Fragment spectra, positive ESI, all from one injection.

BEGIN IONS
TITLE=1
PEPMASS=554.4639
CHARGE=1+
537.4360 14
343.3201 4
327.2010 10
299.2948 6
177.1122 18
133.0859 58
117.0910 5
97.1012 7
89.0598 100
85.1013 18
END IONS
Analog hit: Polidocanol | CCCCCCCCCCCCOCCOCCOCCOCCOCCOCCOCCOCCOCCO | [M+NH4]+ | delta -46.0055 | -CH2O2. So [M+NH4]+ of C29H60O8. The formula is firmer than the structure. RT = 14.3 min.
Annotated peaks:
  m/z 85.1013 C6H13+
  m/z 97.1012 C7H13+
  m/z 117.0910 C6H13O2+
  m/z 327.2010 C14H31O8+
  m/z 537.4360 C29H61O8+

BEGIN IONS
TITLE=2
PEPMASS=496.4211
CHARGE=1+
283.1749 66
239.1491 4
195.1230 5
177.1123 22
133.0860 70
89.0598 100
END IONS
Likely formula C26H54O7 ([M+NH4]+, ion C26H58NO7+). Class: Organooxygen compounds. RT = 13.4 min.
Annotated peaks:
  m/z 195.1230 C8H19O5+
  m/z 239.1491 C10H23O6+
  m/z 283.1749 C12H27O7+
Structure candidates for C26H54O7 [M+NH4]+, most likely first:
  3,6,9,12,15,18-Hexaoxadotriacontan-1-ol, CCCCCCCCCCCCCCOCCOCCOCCOCCOCCOCCO: 30%
  CCCCCCCCCCCCC(C)OCCOCCOCCOCCOCCOCCO (in silico): 7%
  something else: 63%

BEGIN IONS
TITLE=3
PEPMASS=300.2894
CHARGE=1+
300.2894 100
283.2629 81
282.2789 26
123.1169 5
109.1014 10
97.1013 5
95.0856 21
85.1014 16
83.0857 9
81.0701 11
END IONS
Ion formula C18H38NO2+; adduct and structure open. Class: Organonitrogen compounds. Possibly formed in the source. RT = 13.3 min.
Annotated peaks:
  m/z 81.0701 C6H9+
  m/z 83.0857 C6H11+
  m/z 85.1014 C6H13+
  m/z 95.0856 C7H11+
  m/z 97.1013 C7H13+
  m/z 109.1014 C8H13+
  m/z 123.1169 C9H15+
  m/z 282.2789 C18H36NO+
  m/z 283.2629 C18H35O2+
  m/z 300.2894 C18H38NO2+ precursor

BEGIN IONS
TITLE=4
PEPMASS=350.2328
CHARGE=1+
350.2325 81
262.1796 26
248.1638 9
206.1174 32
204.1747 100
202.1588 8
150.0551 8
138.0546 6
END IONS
Ion formula C20H32NO4+; adduct and structure open. RT = 14.1 min.
Annotated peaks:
  m/z 138.0546 C7H8NO2+
  m/z 150.0551 C8H8NO2+
  m/z 202.1588 C14H20N+
  m/z 204.1747 C14H22N+
  m/z 206.1174 C12H16NO2+
  m/z 248.1638 C15H22NO2+
  m/z 262.1796 C16H24NO2+
  m/z 350.2325 C20H32NO4+ precursor

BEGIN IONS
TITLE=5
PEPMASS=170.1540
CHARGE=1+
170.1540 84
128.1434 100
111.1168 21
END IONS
Likely formula C10H19NO ([M+H]+, ion C10H20NO+). RT = 14.1 min.
Annotated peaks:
  m/z 111.1168 C8H15+
  m/z 128.1434 C8H18N+
  m/z 170.1540 C10H20NO+ precursor

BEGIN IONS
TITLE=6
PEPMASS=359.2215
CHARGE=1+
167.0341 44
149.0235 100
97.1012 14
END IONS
Ion formula C22H31O4+; adduct and structure open. RT = 13.4 min.
Annotated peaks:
  m/z 97.1012 C7H13+
  m/z 149.0235 C8H5O3+
  m/z 167.0341 C8H7O4+

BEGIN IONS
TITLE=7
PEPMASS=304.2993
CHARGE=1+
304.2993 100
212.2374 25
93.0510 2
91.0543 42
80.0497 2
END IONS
Ion formula C21H38N+; adduct and structure open. Class: Benzene and substituted derivatives. RT = 14.2 min.
Annotated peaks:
  m/z 80.0497 C5H6N+
  m/z 91.0543 C7H7+
  m/z 212.2374 C14H30N+
  m/z 304.2993 C21H38N+ precursor

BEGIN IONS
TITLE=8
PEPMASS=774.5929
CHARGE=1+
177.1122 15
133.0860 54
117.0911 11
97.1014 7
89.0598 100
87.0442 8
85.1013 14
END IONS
Likely formula C39H80O13 ([M+NH4]+, ion C39H84NO13+). Class: Organooxygen compounds. RT = 14.4 min.
Annotated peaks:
  m/z 85.1013 C6H13+
  m/z 87.0442 C4H7O2+
  m/z 89.0598 C4H9O2+
  m/z 97.1014 C7H13+
  m/z 117.0911 C6H13O2+
  m/z 133.0860 C6H13O3+
  m/z 177.1122 C8H17O4+
Structure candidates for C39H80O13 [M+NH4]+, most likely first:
  CCCCCCCCCCCCCCCOCCOCCOCCOCCOCCOCCOCCOCCOCCOCCOCCOCCO: 49%
  something else: 51%

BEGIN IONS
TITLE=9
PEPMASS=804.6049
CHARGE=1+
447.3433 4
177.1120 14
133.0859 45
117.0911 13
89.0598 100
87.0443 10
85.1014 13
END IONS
Likely formula C40H82O14 ([M+NH4]+, ion C40H86NO14+). Class: Organooxygen compounds. RT = 13.7 min.
Annotated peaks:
  m/z 85.1014 C6H13+
  m/z 87.0443 C4H7O2+
  m/z 89.0598 C4H9O2+
  m/z 117.0911 C6H13O2+
  m/z 133.0859 C6H13O3+
  m/z 177.1120 C8H17O4+
Structure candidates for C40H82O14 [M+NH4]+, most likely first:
  CCCCCCCCCCCCCCOCCOCCOCCOCCOCCOCCOCCOCCOCCOCCOCCOCCOCCO: 49%
  something else: 51%

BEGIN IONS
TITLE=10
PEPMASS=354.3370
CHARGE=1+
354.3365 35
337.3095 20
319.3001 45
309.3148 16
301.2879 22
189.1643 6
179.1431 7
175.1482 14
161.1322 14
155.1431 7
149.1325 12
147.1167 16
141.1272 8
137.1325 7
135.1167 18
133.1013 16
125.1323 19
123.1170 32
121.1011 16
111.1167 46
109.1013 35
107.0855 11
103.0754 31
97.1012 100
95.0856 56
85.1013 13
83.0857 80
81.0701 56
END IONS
Ion formula C22H44NO2+; adduct and structure open. RT = 14.1 min.
Annotated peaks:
  m/z 81.0701 C6H9+
  m/z 83.0857 C6H11+
  m/z 85.1013 C6H13+
  m/z 95.0856 C7H11+
  m/z 97.1012 C7H13+
  m/z 103.0754 C5H11O2+
  m/z 107.0855 C8H11+
  m/z 109.1013 C8H13+
  m/z 111.1167 C8H15+
  m/z 121.1011 C9H13+
  m/z 123.1170 C9H15+
  m/z 125.1323 C9H17+
  m/z 133.1013 C10H13+
  m/z 135.1167 C10H15+
  m/z 137.1325 C10H17+
  m/z 141.1272 C9H17O+
  m/z 147.1167 C11H15+
  m/z 149.1325 C11H17+
  m/z 155.1431 C10H19O+
  m/z 161.1322 C12H17+
  m/z 175.1482 C13H19+
  m/z 179.1431 C12H19O+
  m/z 189.1643 C14H21+
  m/z 301.2879 C22H37+
  m/z 309.3148 C21H41O+
  m/z 319.3001 C22H39O+
  m/z 337.3095 C22H41O2+
  m/z 354.3365 C22H44NO2+ precursor

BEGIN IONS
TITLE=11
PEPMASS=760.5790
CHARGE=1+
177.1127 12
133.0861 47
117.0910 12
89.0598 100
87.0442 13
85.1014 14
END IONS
Likely formula C38H78O13 ([M+NH4]+, ion C38H82NO13+). Class: Organooxygen compounds. RT = 13.7 min.
Annotated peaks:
  m/z 85.1014 C6H13+
  m/z 87.0442 C4H7O2+
  m/z 89.0598 C4H9O2+
  m/z 117.0910 C6H13O2+
  m/z 133.0861 C6H13O3+
  m/z 177.1127 C8H17O4+
Structure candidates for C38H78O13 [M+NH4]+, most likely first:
  CCCCCCCCCCCCCCOCCOCCOCCOCCOCCOCCOCCOCCOCCOCCOCCOCCO: 30%
  something else: 70%

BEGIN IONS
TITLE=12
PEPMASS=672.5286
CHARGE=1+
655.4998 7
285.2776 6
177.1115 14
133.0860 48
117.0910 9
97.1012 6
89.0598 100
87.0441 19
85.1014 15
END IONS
Likely formula C34H70O11 ([M+NH4]+, ion C34H74NO11+). Class: Organooxygen compounds. RT = 13.7 min.
Annotated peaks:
  m/z 85.1014 C6H13+
  m/z 87.0441 C4H7O2+
  m/z 89.0598 C4H9O2+
  m/z 97.1012 C7H13+
  m/z 117.0910 C6H13O2+
  m/z 133.0860 C6H13O3+
  m/z 177.1115 C8H17O4+
  m/z 285.2776 C18H37O2+
  m/z 655.4998 C34H71O11+

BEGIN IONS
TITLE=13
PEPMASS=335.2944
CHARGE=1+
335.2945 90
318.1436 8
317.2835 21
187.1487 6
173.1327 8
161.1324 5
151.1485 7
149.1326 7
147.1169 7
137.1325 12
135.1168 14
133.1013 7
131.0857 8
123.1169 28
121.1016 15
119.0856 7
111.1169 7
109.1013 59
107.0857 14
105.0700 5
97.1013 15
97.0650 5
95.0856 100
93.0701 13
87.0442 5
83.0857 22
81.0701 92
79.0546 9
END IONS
Ion formula C22H39O2+; adduct and structure open. RT = 13.5 min.
Annotated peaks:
  m/z 79.0546 C6H7+
  m/z 81.0701 C6H9+
  m/z 83.0857 C6H11+
  m/z 87.0442 C4H7O2+
  m/z 93.0701 C7H9+
  m/z 95.0856 C7H11+
  m/z 97.0650 C6H9O+
  m/z 97.1013 C7H13+
  m/z 105.0700 C8H9+
  m/z 107.0857 C8H11+
  m/z 109.1013 C8H13+
  m/z 111.1169 C8H15+
  m/z 119.0856 C9H11+
  m/z 121.1016 C9H13+
  m/z 123.1169 C9H15+
  m/z 131.0857 C10H11+
  m/z 133.1013 C10H13+
  m/z 135.1168 C10H15+
  m/z 137.1325 C10H17+
  m/z 147.1169 C11H15+
  m/z 149.1326 C11H17+
  m/z 151.1485 C11H19+
  m/z 161.1324 C12H17+
  m/z 173.1327 C13H17+
  m/z 317.2835 C22H37O+
  m/z 335.2945 C22H39O2+ precursor

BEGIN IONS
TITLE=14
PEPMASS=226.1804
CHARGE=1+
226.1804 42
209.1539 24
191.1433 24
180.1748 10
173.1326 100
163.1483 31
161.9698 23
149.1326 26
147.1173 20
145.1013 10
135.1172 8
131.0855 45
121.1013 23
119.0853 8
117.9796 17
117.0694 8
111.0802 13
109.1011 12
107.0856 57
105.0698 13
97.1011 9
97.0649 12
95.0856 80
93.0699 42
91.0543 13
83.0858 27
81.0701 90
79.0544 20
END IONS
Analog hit: Brassylic acid | O=C(O)CCCCCCCCCCCC(=O)O | [M+H-H2O]+ | delta -0.9840 | +HN -O. That gives C13H24NO2+. Likely change: O replaced by NH (such as acid to amide). Treat the relationship as a lead only. RT = 14.5 min.
Annotated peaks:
  m/z 79.0544 C6H7+
  m/z 81.0701 C6H9+
  m/z 83.0858 C6H11+
  m/z 91.0543 C7H7+
  m/z 93.0699 C7H9+
  m/z 95.0856 C7H11+
  m/z 97.0649 C6H9O+
  m/z 97.1011 C7H13+
  m/z 105.0698 C8H9+
  m/z 107.0856 C8H11+
  m/z 109.1011 C8H13+
  m/z 111.0802 C7H11O+
  m/z 117.0694 C9H9+
  m/z 119.0853 C9H11+
  m/z 121.1013 C9H13+
  m/z 131.0855 C10H11+
  m/z 135.1172 C10H15+
  m/z 145.1013 C11H13+
  m/z 147.1173 C11H15+
  m/z 149.1326 C11H17+
  m/z 163.1483 C12H19+
  m/z 173.1326 C13H17+
  m/z 180.1748 C12H22N+
  m/z 191.1433 C13H19O+
  m/z 209.1539 C13H21O2+
  m/z 226.1804 C13H24NO2+ precursor

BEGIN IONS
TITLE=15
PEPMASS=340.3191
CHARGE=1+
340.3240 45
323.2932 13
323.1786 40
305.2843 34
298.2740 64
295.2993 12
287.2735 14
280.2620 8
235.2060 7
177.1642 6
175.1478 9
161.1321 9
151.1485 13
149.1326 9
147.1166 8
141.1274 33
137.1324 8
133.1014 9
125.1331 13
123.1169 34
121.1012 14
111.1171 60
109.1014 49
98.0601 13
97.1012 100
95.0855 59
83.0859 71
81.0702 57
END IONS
Ion formula C21H42NO2+; adduct and structure open. RT = 13.4 min.
Annotated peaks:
  m/z 81.0702 C6H9+
  m/z 83.0859 C6H11+
  m/z 95.0855 C7H11+
  m/z 97.1012 C7H13+
  m/z 98.0601 C5H8NO+
  m/z 109.1014 C8H13+
  m/z 111.1171 C8H15+
  m/z 121.1012 C9H13+
  m/z 123.1169 C9H15+
  m/z 125.1331 C9H17+
  m/z 133.1014 C10H13+
  m/z 137.1324 C10H17+
  m/z 141.1274 C9H17O+
  m/z 147.1166 C11H15+
  m/z 149.1326 C11H17+
  m/z 151.1485 C11H19+
  m/z 161.1321 C12H17+
  m/z 175.1478 C13H19+
  m/z 177.1642 C13H21+
  m/z 280.2620 C18H34NO+
  m/z 287.2735 C21H35+
  m/z 295.2993 C20H39O+
  m/z 298.2740 C18H36NO2+
  m/z 305.2843 C21H37O+
  m/z 323.2932 C21H39O2+
  m/z 340.3240 C21H42NO2+ precursor

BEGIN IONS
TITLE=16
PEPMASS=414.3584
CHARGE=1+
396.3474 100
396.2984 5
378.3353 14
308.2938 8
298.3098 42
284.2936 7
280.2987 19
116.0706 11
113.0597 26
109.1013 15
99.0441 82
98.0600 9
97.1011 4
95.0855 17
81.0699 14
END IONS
Ion formula C24H48NO4+; adduct and structure open. RT = 13.3 min.
Annotated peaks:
  m/z 81.0699 C6H9+
  m/z 95.0855 C7H11+
  m/z 97.1011 C7H13+
  m/z 98.0600 C5H8NO+
  m/z 99.0441 C5H7O2+
  m/z 109.1013 C8H13+
  m/z 113.0597 C6H9O2+
  m/z 116.0706 C5H10NO2+
  m/z 280.2987 C19H38N+
  m/z 284.2936 C18H38NO+
  m/z 298.3098 C19H40NO+
  m/z 308.2938 C20H38NO+
  m/z 378.3353 C24H44NO2+
  m/z 396.3474 C24H46NO3+

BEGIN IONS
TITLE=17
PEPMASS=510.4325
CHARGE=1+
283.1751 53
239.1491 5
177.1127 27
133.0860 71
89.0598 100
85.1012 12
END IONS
Likely formula C27H56O7 ([M+NH4]+, ion C27H60NO7+). Class: Organooxygen compounds. RT = 14.0 min.
Annotated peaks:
  m/z 85.1012 C6H13+
  m/z 239.1491 C10H23O6+
  m/z 283.1751 C12H27O7+
Structure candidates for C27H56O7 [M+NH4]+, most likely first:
  CCCCCCCCCCCCCCCOCCOCCOCCOCCOCCOCCO: 50%
  something else: 50%

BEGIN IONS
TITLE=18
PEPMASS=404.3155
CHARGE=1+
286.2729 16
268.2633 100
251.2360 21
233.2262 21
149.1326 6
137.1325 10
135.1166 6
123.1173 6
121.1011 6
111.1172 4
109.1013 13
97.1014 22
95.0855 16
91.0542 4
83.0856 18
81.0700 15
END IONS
Likely formula C25H41NO3 ([M+H]+, ion C25H42NO3+). RT = 14.0 min.
Annotated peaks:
  m/z 81.0700 C6H9+
  m/z 83.0856 C6H11+
  m/z 91.0542 C7H7+
  m/z 95.0855 C7H11+
  m/z 97.1014 C7H13+
  m/z 109.1013 C8H13+
  m/z 111.1172 C8H15+
  m/z 121.1011 C9H13+
  m/z 123.1173 C9H15+
  m/z 135.1166 C10H15+
  m/z 137.1325 C10H17+
  m/z 149.1326 C11H17+
  m/z 233.2262 C17H29+
  m/z 251.2360 C17H31O+
  m/z 268.2633 C17H34NO+
  m/z 286.2729 C17H36NO2+

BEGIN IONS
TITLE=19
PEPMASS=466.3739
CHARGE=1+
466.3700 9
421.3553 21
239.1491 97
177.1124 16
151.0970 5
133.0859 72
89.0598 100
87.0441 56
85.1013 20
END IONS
Likely formula C24H48O7 ([M+NH4]+, ion C24H52NO7+). Class: Carboxylic acids and derivatives. RT = 13.3 min.
Annotated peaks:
  m/z 85.1013 C6H13+
  m/z 87.0441 C4H7O2+
  m/z 151.0970 C6H15O4+
  m/z 239.1491 C10H23O6+
  m/z 466.3700 C24H52NO7+ precursor

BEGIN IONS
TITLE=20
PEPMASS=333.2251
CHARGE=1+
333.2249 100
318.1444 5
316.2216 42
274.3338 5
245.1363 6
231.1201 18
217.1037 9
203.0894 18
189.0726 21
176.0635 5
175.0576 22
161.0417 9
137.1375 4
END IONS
Formula only (level 4): ion C21H33OS+; adduct uncertain. RT = 14.0 min.
Annotated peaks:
  m/z 161.0417 C10H9S+
  m/z 175.0576 C11H11S+
  m/z 189.0726 C12H13S+
  m/z 203.0894 C13H15S+
  m/z 217.1037 C14H17S+
  m/z 231.1201 C15H19S+
  m/z 245.1363 C16H21S+
  m/z 316.2216 C21H32S+•
  m/z 333.2249 C21H33OS+ precursor

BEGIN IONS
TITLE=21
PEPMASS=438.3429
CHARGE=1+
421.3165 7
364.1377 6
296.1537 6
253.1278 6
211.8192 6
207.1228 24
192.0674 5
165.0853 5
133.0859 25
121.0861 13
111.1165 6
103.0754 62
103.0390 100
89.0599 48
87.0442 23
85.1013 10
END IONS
Likely formula C22H44O7 ([M+NH4]+, ion C22H48NO7+). RT = 14.1 min.
Annotated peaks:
  m/z 85.1013 C6H13+
  m/z 87.0442 C4H7O2+
  m/z 89.0599 C4H9O2+
  m/z 103.0390 C4H7O3+
  m/z 103.0754 C5H11O2+
  m/z 111.1165 C8H15+
  m/z 121.0861 C5H13O3+
  m/z 133.0859 C6H13O3+
  m/z 207.1228 C9H19O5+
  m/z 253.1278 C10H21O7+
  m/z 421.3165 C22H45O7+
Structure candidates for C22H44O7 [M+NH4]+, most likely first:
  CCCCCCCCCCCCOC(=O)COCCOCCOCCOCCO (in silico): 12%
  3,6,9,12,15-Pentaoxaheptacosanoicacid, CCCCCCCCCCCCOCCOCCOCCOCCOCC(=O)O: 5%
  something else: 83%

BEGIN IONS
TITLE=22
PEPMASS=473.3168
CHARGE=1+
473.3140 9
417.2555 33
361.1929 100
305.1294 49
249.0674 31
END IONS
Likely formula C29H45O3P ([M+H]+, ion C29H46O3P+). Class: Benzene and substituted derivatives. RT = 14.2 min.
Annotated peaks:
  m/z 249.0674 C13H14O3P+
  m/z 305.1294 C17H22O3P+
  m/z 361.1929 C21H30O3P+
  m/z 417.2555 C25H38O3P+
  m/z 473.3140 C29H46O3P+ precursor
Structure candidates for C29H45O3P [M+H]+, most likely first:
  CC(C)(C)c1ccc(OP(C)(=O)Oc2ccc(C(C)(C)C)cc2C(C)(C)C)c(C(C)(C)C)c1: 25%
  bis(2,4-ditert-butylphenyl) methyl phosphite, COP(Oc1ccc(C(C)(C)C)cc1C(C)(C)C)Oc1ccc(C(C)(C)C)cc1C(C)(C)C: 14%
  Cc1cc(C(C)(C)C)c(OP(O)Oc2ccc(C(C)(C)C)cc2C(C)(C)C)c(C(C)(C)C)c1: 11%
  something else: 50%
